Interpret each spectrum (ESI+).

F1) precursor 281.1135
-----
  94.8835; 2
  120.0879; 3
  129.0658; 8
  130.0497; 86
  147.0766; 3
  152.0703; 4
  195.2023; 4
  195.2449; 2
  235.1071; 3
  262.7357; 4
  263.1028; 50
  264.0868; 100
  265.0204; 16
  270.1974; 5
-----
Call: Likely formula C13H16N2O5 ([M+H]+, ion C13H17N2O5+). Class: Carboxylic acids and derivatives. Retention 3.6 min.
Peak assignments: 264.0868 C13H14NO5+ loss of NH3 | 263.1028 C13H15N2O4+ loss of H2O | 130.0497 C5H8NO3+ | 129.0658 C5H9N2O2+

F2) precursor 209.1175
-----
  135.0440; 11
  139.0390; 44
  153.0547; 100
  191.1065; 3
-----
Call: Composition C12H17O3+; not identified further. Retention 8.7 min.
Peak assignments: 153.0547 C8H9O3+ loss of C4H8 | 139.0390 C7H7O3+ loss of C5H10 | 135.0440 C8H7O2+ loss of C4H10O

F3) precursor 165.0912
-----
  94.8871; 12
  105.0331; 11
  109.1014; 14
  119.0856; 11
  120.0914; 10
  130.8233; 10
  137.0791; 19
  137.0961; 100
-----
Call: Composition C10H13O2+; not identified further. Retention 6.2 min.
Ranked candidates for C10H12O2 [M+H]+: Duroquinone, CC1=C(C)C(=O)C(C)=C(C)C1=O: 7% | Thymoquinone, CC1=CC(=O)C(C(C)C)=CC1=O: 4% | none of these: 89%
Peak assignments: 137.0961 C9H13O+ loss of CO | 119.0856 C9H11+ loss of CH2O2 | 109.1014 C8H13+ loss of C2O2 | 105.0331 C7H5O+ loss of C3H8O

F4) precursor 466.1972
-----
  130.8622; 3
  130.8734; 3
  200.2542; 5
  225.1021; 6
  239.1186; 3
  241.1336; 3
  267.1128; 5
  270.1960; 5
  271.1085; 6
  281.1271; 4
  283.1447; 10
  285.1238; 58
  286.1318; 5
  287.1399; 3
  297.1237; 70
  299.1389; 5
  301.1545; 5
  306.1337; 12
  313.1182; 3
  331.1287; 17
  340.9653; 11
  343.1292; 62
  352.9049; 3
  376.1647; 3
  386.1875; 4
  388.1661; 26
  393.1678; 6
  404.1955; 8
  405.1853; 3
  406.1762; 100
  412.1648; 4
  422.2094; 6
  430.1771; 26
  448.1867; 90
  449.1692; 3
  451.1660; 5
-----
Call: Likely formula C25H27N3O6 ([M+H]+, ion C25H28N3O6+). Class: Tetrapyrroles and derivatives. Retention 8.5 min.
Ranked candidates for C25H27N3O6 [M+H]+: Uroerythrin, C=CC1=C(C)C(=O)N=C1C=c1[nH]c(=Cc2[nH]c(O)c(C)c2CCC(=O)O)c(CCC(=O)O)c1C: 25% | C=CC1=C(C)C(=Cc2[nH]c(C=C3NC(=O)C(C)=C3CCC(=O)O)c(CCC(=O)O)c2C)NC1=O: 23% | none of these: 52%
Peak assignments: 448.1867 C25H26N3O5+ loss of H2O | 406.1762 C23H24N3O4+ loss of C2H4O2 | 404.1955 C24H26N3O3+ loss of CH2O3 | 393.1678 C24H25O5+ loss of CH3N3O | 343.1292 C18H19N2O5+ | 331.1287 C17H19N2O5+ | 306.1337 C16H20NO5+ | 301.1545 C17H21N2O3+ | 299.1389 C17H19N2O3+ | 297.1237 C17H17N2O3+ | 281.1271 C17H17N2O2+ | 270.1960 C17H24N3+ | 267.1128 C16H15N2O2+ | 225.1021 C14H13N2O+

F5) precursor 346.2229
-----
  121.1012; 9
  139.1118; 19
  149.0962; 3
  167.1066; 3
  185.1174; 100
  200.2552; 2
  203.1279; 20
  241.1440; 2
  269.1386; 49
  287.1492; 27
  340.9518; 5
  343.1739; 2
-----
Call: Composition C17H32NO6+; not identified further. Retention 6.0 min.
Peak assignments: 287.1492 C14H23O6+ loss of C3H9N | 269.1386 C14H21O5+ loss of C3H11NO | 203.1279 C10H19O4+ | 185.1174 C10H17O3+ | 139.1118 C9H15O+ | 121.1012 C9H13+

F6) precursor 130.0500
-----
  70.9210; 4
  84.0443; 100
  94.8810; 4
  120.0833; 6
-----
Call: Composition C5H8NO3+; not identified further. Retention 2.7 min.
Ranked candidates: glutamic acid, NC(CCC(=O)O)C(=O)O as [M+H-H2O]+: 20% | Pyroglutamic acid, O=C1CCC(C(=O)O)N1 as [M+H]+: 11% | 4-hydroxy-2,3-dihydro-1H-pyrrole-2-carboxylic acid, O=C(O)C1CC(O)=CN1 as [M+H]+: 7% | 3,4-dihydro-2H-1,4-oxazine-3-carboxylic acid, O=C(O)C1COC=CN1 as [M+H]+: 7% | 1-formylazetidine-2-carboxylic acid, O=CN1CCC1C(=O)O as [M+H]+: 6% | none of these: 49%
Peak assignments: 84.0443 C4H6NO+ loss of CH2O2

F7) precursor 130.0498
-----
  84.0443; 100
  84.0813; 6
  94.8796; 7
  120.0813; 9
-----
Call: Composition C5H8NO3+; not identified further. Retention 6.2 min.
Ranked candidates: glutamic acid, NC(CCC(=O)O)C(=O)O as [M+H-H2O]+: 20% | Pyroglutamic acid, O=C1CCC(C(=O)O)N1 as [M+H]+: 11% | 4-hydroxy-2,3-dihydro-1H-pyrrole-2-carboxylic acid, O=C(O)C1CC(O)=CN1 as [M+H]+: 7% | 3,4-dihydro-2H-1,4-oxazine-3-carboxylic acid, O=C(O)C1COC=CN1 as [M+H]+: 7% | 1-formylazetidine-2-carboxylic acid, O=CN1CCC1C(=O)O as [M+H]+: 6% | none of these: 49%
Peak assignments: 84.0443 C4H6NO+ loss of CH2O2

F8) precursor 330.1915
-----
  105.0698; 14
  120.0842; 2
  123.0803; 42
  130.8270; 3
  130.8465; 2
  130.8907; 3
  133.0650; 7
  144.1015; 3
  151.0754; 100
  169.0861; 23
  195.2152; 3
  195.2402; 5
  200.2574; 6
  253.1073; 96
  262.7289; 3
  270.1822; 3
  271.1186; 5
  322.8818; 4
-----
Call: Composition C16H28NO6+; not identified further. Class: Fatty Acyls. Retention 4.9 min.
Peak assignments: 253.1073 C13H17O5+ loss of C3H11NO | 169.0861 C9H13O3+ | 151.0754 C9H11O2+ | 133.0650 C9H9O+ | 123.0803 C8H11O+ | 105.0698 C8H9+

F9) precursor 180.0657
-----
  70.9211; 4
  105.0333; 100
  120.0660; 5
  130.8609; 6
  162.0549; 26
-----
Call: Hippuric acid, O=C(O)CNC(=O)c1ccccc1; C9H9NO3, [M+H]+. No standard was run. Retention 8.2 min.
Ranked candidates for C9H9NO3 [M+H]+: Hippuric acid, O=C(O)CNC(=O)c1ccccc1: 91% | none of these: 9%
Peak assignments: 162.0549 C9H8NO2+ loss of H2O | 105.0333 C7H5O+ benzoyl

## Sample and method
Species: Homo sapiens
Instrument: LTQ Orbitrap
Treatment: blueberry (Vaccinium corymbosum) supplement
Time: 360 min
Method: positive ionization, DDA, LTQ Orbitrap
Material: urine
Project: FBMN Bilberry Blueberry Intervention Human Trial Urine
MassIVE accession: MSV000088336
